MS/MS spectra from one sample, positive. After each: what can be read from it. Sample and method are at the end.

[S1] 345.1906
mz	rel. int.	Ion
135.1168	999	C10H15+
111.0440	912	C6H7O2+
217.1432	762	C11H21O4+
313.1069	754
327.1816	627
83.0493	575	C5H7O+
153.1274	543	C10H17O+
107.0855	421	C8H11+
191.0701	380
129.0545	323	C6H9O3+
93.0699	315	C7H9+
95.0855	308	C7H11+
81.0700	298	C6H9+
97.0648	258	C6H9O+
121.1011	211
163.1119	202	C11H15O+
131.0490	200	C9H7O+
109.0650	194	C7H9O+
295.0963	189
109.1010	186	C8H13+
133.1011	184	C10H13+
159.1169	183	C12H15+
Composition C17H29O7+; not identified further. (p = 0.93). Retention time: 4.1 min.

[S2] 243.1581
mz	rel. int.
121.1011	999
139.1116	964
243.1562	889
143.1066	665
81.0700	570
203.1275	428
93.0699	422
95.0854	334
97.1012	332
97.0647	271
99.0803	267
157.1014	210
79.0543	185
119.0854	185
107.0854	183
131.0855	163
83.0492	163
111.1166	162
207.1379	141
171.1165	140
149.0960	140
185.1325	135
Unassigned. Retention time: 4.2 min.

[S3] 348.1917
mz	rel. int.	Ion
134.0711	999	C7H8N3+
348.1889	281	precursor
330.1801	166
133.1011	153	C10H13+
284.1642	115
106.0651	73	C7H8N+
260.1641	67	C16H22NO2+ (C2H4N2O2 lost)
109.1012	65	C8H13+
151.1117	65	C10H15O+
91.0542	52	C7H7+
161.0961	43	C11H13O+
278.1745	40
119.0854	34
107.0855	34
79.0543	31
Ion C18H26N3O4+, likely [M+H]+ of C18H25N3O4; structure open. (p = 0.78). Retention time: 4.2 min.

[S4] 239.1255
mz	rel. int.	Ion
239.1253	999	precursor
81.0701	136	C6H9+
109.0646	130	C7H9O+
153.0907	125	C9H13O2+ (C2H7NaO2 lost)
95.0491	112	C6H7O+
221.1527	110
95.0854	103	C7H11+
93.0700	101	C7H9+
107.0856	99	C8H11+
119.0855	98	C9H11+
123.0806	92
105.0700	84	C8H9+
133.1008	83	C10H13+
147.1167	82	C11H15+ (H5NaO4 lost)
109.1011	82	C8H13+
197.1335	81
137.0959	72	C9H13O+
198.1859	70
111.0804	64	C7H11O+
85.0648	63	C5H9O+
99.0439	63	C5H7O2+
97.0647	61	C6H9O+
Composition C11H20NaO4+; not identified further. Another ion of the same compound would help confirm this. (p = 0.97). Retention time: 4.3 min.

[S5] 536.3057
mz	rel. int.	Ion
111.0440	999	C6H7O2+
483.2588	399	C25H39O9+ (2 H2O + NH3 lost)
125.0960	239
83.0492	220	C5H7O+
139.1116	215	C9H15O+
189.1119	212	C9H17O4+
203.1275	201	C10H19O4+
97.1012	187	C7H13+
501.2698	187	C25H41O10+ (H2O + NH3 lost)
83.0856	170	C6H11+
121.1011	166
313.1644	148	C16H25O6+
175.0966	139	C8H15O4+
217.1434	136	C11H21O4+
129.0545	132	C6H9O3+
135.1166	129	C10H15+
111.0804	107	C7H11O+
107.0854	107	C8H11+
81.0336	104	C5H5O+
327.1805	101	C17H27O6+
317.1594	94	C15H25O7+
93.0698	93	C7H9+
Ion C25H46NO11+, likely [M+NH4]+ of C25H42O11; structure open. (p = 0.91). Retention time: 4.4 min.

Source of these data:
Organism listed for the study: Homo sapiens
Acquired on: Q Exactive
Preparation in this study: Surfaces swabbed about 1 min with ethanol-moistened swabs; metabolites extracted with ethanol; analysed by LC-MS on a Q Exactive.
Setting: house
Material: surface swab
Extract: ethanol
Title: Homechem LCMS data
